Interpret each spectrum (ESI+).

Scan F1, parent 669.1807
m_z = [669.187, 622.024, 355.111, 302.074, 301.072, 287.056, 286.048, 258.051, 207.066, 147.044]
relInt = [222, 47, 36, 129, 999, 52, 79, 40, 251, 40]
Likely formula C33H32O15 ([M+H]+, ion C33H33O15+). Class: Flavonoids. tR 3.7 min.
Possible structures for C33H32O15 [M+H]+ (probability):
  COc1cc(-c2cc(=O)c3c(O)cc(OC4OC(COC(=O)C=Cc5cc(OC)c(O)c(OC)c5)C(O)C(O)C4O)cc3o2)ccc1O (in silico): 15%
  COc1cc(C=CC(=O)OCC2OC(Oc3cc4oc(-c5ccc(O)cc5)cc(=O)c4c(O)c3OC)C(O)C(O)C2O)cc(OC)c1O: 7%
  not listed: 78%
Annotated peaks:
  147.044 C9H7O2+
  207.066 C11H11O4+
  287.056 C15H11O6+
  301.072 C16H13O6+
  669.187 C33H33O15+ precursor

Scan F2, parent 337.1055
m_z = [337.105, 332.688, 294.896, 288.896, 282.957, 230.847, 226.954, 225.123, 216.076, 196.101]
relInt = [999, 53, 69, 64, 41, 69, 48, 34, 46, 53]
Unassigned. tR 9.1 min.

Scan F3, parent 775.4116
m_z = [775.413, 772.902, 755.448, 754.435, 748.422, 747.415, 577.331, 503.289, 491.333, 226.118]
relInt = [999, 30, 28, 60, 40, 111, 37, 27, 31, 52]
Likely formula C38H56N8O8 ([M+Na]+, ion C38H56N8NaO8+). Class: Carboxylic acids and derivatives. This ion alone may not settle the call. tR 4.5 min.
Annotated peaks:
  747.415 C37H56N8NaO7+ (loss of CO)
  775.413 C38H56N8NaO8+ precursor

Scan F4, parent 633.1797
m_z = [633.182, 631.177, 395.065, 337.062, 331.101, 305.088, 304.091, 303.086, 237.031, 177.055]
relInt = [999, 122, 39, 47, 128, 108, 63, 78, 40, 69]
Composition C28H34NaO15+; not identified further. tR 2.9 min.
Annotated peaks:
  177.055 C10H9O3+
  303.086 C16H15O6+
  305.088 C12H17O9+
  633.182 C28H34NaO15+ precursor

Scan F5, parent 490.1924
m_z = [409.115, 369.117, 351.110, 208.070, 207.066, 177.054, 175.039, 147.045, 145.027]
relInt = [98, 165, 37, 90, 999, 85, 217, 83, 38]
Likely formula C21H28O12 ([M+NH4]+, ion C21H32NO12+). Class: Cinnamic acids and derivatives. tR 2.8 min.
Possible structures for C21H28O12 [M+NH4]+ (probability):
  COc1cc(C=CC(=O)OCC2OC(OC(C)(C)C(=O)O)C(O)C(O)C2O)cc(OC)c1O: 43%
  not listed: 57%
Annotated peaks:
  147.045 C9H7O2+
  175.039 C10H7O3+
  177.054 C10H9O3+
  207.066 C11H11O4+
  369.117 C17H21O9+
  409.115 C19H21O10+ (loss of C2H11NO2)

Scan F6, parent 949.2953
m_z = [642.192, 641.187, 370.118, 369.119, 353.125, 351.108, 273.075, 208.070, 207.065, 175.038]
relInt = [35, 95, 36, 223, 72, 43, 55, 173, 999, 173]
Likely formula C44H52O23 ([M+H]+, ion C44H53O23+). tR 3.0 min.
Annotated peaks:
  175.038 C10H7O3+
  207.065 C11H11O4+
  273.075 C15H13O5+
  351.108 C17H19O8+
  353.125 C17H21O8+
  369.119 C17H21O9+

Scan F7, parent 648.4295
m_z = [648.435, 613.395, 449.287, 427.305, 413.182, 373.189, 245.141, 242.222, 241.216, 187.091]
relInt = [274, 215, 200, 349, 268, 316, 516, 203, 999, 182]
Composition C33H62NO11+; not identified further. This ion alone may not settle the call. tR 10.0 min.
Annotated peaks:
  241.216 C15H29O2+
  427.305 C24H43O6+
  613.395 C33H57O10+ (loss of H2O + NH3)
  648.435 C33H62NO11+ precursor

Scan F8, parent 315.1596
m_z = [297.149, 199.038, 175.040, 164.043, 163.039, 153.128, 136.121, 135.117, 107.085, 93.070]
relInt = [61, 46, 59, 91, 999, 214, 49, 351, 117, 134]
Composition C19H23O4+; not identified further. tR 6.2 min.
Annotated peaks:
  93.070 C7H9+
  107.085 C8H11+
  135.117 C10H15+
  153.128 C10H17O+
  163.039 C9H7O3+
  175.040 C10H7O3+
  199.038 C12H7O3+
  297.149 C19H21O3+ (loss of H2O)

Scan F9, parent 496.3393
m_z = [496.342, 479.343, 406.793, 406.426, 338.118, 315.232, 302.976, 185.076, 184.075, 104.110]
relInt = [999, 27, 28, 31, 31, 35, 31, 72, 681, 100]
Composition C24H51NO7P+; not identified further. Class: Glycerophospholipids. tR 7.3 min.
Annotated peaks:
  184.075 C12H10NO+
  315.232 C21H31O2+
  496.342 C24H51NO7P+ precursor

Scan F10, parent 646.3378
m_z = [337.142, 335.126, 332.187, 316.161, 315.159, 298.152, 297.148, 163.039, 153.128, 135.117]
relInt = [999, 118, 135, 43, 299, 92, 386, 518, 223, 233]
Composition C38H48NO8+; not identified further. This ion alone may not settle the call. tR 6.2 min.
Annotated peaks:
  135.117 C10H15+
  153.128 C10H17O+
  163.039 C9H7O3+
  297.148 C19H21O3+
  315.159 C19H23O4+
  332.187 C19H26NO4+
  335.126 C21H19O4+
  337.142 C21H21O4+

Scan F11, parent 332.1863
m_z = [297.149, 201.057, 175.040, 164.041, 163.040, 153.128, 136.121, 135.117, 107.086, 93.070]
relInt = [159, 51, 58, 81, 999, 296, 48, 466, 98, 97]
Likely formula C19H22O4 ([M+NH4]+, ion C19H26NO4+). tR 6.1 min.
Possible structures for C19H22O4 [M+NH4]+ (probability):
  CC(=CCOc1ccc2ccc(=O)oc2c1)CCC1OC1(C)C: 10%
  C=C(C)C(O)CCC(C)=CCOc1ccc2ccc(=O)oc2c1: 3%
  not listed: 87%
Annotated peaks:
  93.070 C7H9+
  107.086 C8H11+
  135.117 C10H15+
  153.128 C10H17O+
  163.040 C9H7O3+
  175.040 C10H7O3+
  297.149 C19H21O3+ (loss of H2O + NH3)

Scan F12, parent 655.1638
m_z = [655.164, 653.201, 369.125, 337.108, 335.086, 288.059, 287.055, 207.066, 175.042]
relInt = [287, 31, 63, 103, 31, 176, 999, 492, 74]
Likely formula C32H30O15 ([M+H]+, ion C32H31O15+). Class: Flavonoids. tR 3.4 min.
Possible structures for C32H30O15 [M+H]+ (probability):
  COc1cc(C=CC(=O)OCC2OC(Oc3cc(O)c4c(=O)cc(-c5ccc(O)c(O)c5)oc4c3)C(O)C(O)C2O)cc(OC)c1O (in silico): 14%
  COc1cc(C=CC(=O)OC2C(CO)OC(Oc3cc4c(O)cc(=O)cc-4oc3-c3ccc(O)c(O)c3)C(O)C2O)cc(OC)c1O: 5%
  COc1cc(C=CC(=O)OCC2OC(Oc3cc4c(=O)cc(O)cc-4oc3-c3ccc(O)c(O)c3)C(O)C(O)C2O)cc(OC)c1O (in silico): 5%
  COc1cc(C=CC(=O)OCC2OC(Oc3cc4oc(-c5ccc(O)cc5)cc(=O)c4c(O)c3O)C(O)C(O)C2O)cc(OC)c1O (in silico): 3%
  not listed: 73%
Annotated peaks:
  207.066 C11H11O4+
  287.055 C15H11O6+
  337.108 C20H17O5+
  655.164 C32H31O15+ precursor

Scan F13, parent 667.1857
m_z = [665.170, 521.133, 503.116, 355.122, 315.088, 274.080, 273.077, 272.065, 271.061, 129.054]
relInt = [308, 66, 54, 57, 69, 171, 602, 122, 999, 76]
Likely formula C30H34O17 ([M+H]+, ion C30H35O17+). Class: Flavonoids. tR 3.0 min.
Annotated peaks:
  129.054 C6H9O3+
  271.061 C15H11O5+
  273.077 C15H13O5+
  315.088 C17H15O6+
  355.122 C13H23O11+
  503.116 C24H23O12+

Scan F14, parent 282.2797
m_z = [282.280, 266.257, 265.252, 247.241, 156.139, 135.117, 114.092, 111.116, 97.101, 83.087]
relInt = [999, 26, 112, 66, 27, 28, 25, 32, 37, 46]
Composition C18H36NO+; not identified further. tR 9.3 min.
Annotated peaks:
  83.087 C6H11+
  97.101 C7H13+
  111.116 C8H15+
  114.092 C6H12NO+
  135.117 C10H15+
  156.139 C9H18NO+
  247.241 C18H31+ (loss of H2O + NH3)
  265.252 C18H33O+ (loss of NH3)
  282.280 C18H36NO+ precursor

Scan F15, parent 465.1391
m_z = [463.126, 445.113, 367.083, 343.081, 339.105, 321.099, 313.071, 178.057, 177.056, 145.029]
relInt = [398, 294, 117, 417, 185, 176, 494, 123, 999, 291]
Likely formula C22H24O11 ([M+H]+, ion C22H25O11+). tR 2.5 min.
Annotated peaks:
  145.029 C9H5O2+
  177.056 C10H9O3+
  313.071 C17H13O6+
  321.099 C16H17O7+
  339.105 C16H19O8+
  343.081 C18H15O7+
  367.083 C20H15O7+ (loss of C2H10O4)

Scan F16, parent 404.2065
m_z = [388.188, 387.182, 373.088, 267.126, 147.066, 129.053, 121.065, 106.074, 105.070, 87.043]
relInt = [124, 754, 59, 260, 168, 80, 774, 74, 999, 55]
Composition C22H30NO6+; not identified further. tR 5.4 min.
Annotated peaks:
  87.043 C4H7O2+
  105.070 C8H9+
  121.065 C8H9O+
  129.053 C6H9O3+
  147.066 C6H11O4+
  387.182 C22H27O6+ (loss of NH3)

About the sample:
Species: Citrus sinensis
Instrument: maXis 4G
Preparation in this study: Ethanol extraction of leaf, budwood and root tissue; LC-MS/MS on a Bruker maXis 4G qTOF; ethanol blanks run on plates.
Sample metadata: setting: orchard grove; health: Sick; genotype: rootstock 897 (Cleo x Flying Dragon Trifoliate); disease rating: 4; material: Leaf; extract: ethanol; strain: Ruby Red scion
Dataset: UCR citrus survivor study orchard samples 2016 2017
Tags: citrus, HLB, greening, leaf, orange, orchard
